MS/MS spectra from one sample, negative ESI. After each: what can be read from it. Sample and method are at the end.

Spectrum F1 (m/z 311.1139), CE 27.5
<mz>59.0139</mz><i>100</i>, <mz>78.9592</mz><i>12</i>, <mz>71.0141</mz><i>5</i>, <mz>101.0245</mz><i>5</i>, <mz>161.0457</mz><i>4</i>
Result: Likely formula C15H20O7 ([M-H]-, ion C15H19O7-). Confidence 0.98.
Peaks:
  161.0457 = C6H9O5-
  101.0245 = C4H5O3-
  71.0141 = C3H3O2-
  59.0139 = C2H3O2-
Chance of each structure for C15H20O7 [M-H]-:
  CC(=O)OCC1OC(OCc2ccccc2)C(O)C(O)C1O (0.20)
  none of these (0.80)

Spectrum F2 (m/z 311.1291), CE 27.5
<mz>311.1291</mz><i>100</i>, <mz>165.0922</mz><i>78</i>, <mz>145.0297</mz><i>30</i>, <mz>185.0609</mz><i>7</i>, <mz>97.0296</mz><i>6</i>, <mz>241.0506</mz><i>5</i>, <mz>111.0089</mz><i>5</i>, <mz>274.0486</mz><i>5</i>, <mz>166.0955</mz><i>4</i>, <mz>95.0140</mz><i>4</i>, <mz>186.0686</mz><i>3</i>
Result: The ion is C19H19O4-. Confidence 1.00.
Peaks:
  311.1291 = C19H19O4- precursor
  241.0506 = C14H9O4- (loss of C5H10)
  185.0609 = C12H9O2-
  165.0922 = C10H13O2-
  145.0297 = C9H5O2-
  111.0089 = C5H3O3-
  97.0296 = C5H5O2-
  95.0140 = C5H3O2-

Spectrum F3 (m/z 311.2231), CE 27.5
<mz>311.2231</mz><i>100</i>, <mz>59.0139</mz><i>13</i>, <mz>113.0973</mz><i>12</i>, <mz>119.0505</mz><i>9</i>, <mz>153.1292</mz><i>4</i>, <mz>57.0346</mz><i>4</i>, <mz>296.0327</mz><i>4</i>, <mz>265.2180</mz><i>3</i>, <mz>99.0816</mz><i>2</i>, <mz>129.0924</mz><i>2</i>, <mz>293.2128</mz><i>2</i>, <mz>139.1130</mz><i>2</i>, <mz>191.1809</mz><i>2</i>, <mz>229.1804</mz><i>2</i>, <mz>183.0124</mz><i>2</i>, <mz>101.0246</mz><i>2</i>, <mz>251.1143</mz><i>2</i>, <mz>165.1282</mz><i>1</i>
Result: The ion is C18H31O4-. Confidence 1.00.
Peaks:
  311.2231 = C18H31O4- precursor
  293.2128 = C18H29O3- (loss of H2O)
  265.2180 = C17H29O2- (loss of CH2O2)
  229.1804 = C13H25O3- (loss of C5H6O)
  191.1809 = C14H23-
  165.1282 = C11H17O-
  153.1292 = C10H17O-
  139.1130 = C9H15O-
  129.0924 = C7H13O2-
  119.0505 = C8H7O-
  113.0973 = C7H13O-
  101.0246 = C4H5O3-
  99.0816 = C6H11O-
  59.0139 = C2H3O2-
  57.0346 = C3H5O-

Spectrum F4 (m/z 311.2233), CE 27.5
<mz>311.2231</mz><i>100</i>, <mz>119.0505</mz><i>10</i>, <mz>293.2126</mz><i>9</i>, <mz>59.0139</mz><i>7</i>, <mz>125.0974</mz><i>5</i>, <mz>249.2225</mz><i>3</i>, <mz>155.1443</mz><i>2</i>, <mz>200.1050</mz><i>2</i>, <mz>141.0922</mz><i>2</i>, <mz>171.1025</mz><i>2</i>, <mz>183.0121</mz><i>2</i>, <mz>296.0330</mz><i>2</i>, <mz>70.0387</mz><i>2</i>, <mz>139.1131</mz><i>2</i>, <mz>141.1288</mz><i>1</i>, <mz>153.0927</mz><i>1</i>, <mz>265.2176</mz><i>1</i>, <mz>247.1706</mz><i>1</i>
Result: The ion is C18H31O4-. Class: Fatty Acyls. Confidence 1.00.
Peaks:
  311.2231 = C18H31O4- precursor
  293.2126 = C18H29O3- (loss of H2O)
  265.2176 = C17H29O2- (loss of CH2O2)
  249.2225 = C17H29O- (loss of CH2O3)
  247.1706 = C16H23O2- (loss of C2H8O2)
  171.1025 = C9H15O3-
  155.1443 = C10H19O-
  153.0927 = C9H13O2-
  141.1288 = C9H17O-
  141.0922 = C8H13O2-
  139.1131 = C9H15O-
  125.0974 = C8H13O-
  119.0505 = C8H7O-
  59.0139 = C2H3O2-

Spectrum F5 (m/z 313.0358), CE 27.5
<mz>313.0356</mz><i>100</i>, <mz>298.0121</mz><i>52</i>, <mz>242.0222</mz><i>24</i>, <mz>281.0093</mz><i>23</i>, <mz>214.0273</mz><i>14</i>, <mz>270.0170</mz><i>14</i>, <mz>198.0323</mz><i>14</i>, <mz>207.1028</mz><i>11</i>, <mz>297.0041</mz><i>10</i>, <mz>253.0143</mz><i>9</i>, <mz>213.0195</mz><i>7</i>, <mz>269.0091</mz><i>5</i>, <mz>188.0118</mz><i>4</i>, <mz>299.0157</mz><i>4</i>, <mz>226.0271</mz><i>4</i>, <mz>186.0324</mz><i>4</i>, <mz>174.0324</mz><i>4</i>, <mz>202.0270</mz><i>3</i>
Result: C16H10O7, [M-H]-: Wedelolactone or an isomer (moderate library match). COc1cc(O)c2c(c1)oc(=O)c1c3cc(O)c(O)cc3oc21.

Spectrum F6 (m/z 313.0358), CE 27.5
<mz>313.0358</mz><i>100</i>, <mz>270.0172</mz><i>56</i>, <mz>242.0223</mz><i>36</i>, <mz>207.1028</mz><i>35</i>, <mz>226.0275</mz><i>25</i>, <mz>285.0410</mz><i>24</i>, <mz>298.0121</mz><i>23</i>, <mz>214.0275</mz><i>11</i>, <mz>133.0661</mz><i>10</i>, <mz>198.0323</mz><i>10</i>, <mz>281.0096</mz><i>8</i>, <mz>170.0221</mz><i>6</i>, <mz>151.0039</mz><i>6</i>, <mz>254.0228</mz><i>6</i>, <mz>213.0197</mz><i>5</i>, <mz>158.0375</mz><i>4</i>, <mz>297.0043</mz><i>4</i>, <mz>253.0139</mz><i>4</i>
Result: Likely formula C16H10O7 ([M-H]-, ion C16H9O7-). Confidence 1.00.
Peaks:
  313.0358 = C16H9O7- precursor
  285.0410 = C15H9O6- (loss of CO)
Chance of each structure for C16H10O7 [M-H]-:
  Wedelolactone, COc1cc(O)c2c(c1)oc(=O)c1c3cc(O)c(O)cc3oc21 (0.46)
  COc1cc(O)c2c(c1)oc(=O)c1c3c(oc12)C1OC1C(=O)C3 (0.09)
  5-hydroxybowdichione, COC1=CC(=O)C(c2coc3cc(O)cc(O)c3c2=O)=CC1=O (0.06)
  none of these (0.39)

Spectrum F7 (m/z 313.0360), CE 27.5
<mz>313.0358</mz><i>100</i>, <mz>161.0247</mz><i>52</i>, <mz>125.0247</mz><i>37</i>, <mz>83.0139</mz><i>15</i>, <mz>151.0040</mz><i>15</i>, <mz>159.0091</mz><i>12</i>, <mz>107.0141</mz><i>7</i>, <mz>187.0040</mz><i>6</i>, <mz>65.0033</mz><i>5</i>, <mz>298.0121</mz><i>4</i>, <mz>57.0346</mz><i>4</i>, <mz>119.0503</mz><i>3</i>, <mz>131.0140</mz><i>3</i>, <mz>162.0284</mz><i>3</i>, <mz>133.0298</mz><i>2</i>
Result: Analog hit: 2-(2,6-Dihydroxyphenyl)-3,5,7-trihydroxychromen-4-one | O=c1c(O)c(-c2c(O)cccc2O)oc2cc(O)cc(O)c12 | [M-H]- | delta +12.0000 | +C. So [M-H]- of C16H10O7. The link is tentative.
Peaks:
  313.0358 = C16H9O7- precursor
  161.0247 = C9H5O3-
  133.0298 = C8H5O2-
  83.0139 = C4H3O2-
  65.0033 = C4HO-

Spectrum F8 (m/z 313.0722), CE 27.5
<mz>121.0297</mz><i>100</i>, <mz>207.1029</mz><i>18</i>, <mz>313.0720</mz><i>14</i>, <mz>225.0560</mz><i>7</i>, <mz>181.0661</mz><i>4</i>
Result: The ion is C17H13O6-. Confidence 0.99.
Peaks:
  313.0720 = C17H13O6- precursor
  225.0560 = C14H9O3- (loss of C3H4O3)
  181.0661 = C13H9O-
  121.0297 = C7H5O2-

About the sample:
Species named by the depositors: Rhynchosia volubilis
Instrument: Q Exactive
Dataset: Reference metabolome of Rhynchosia volubilis, several tissues, redundant spectra removed
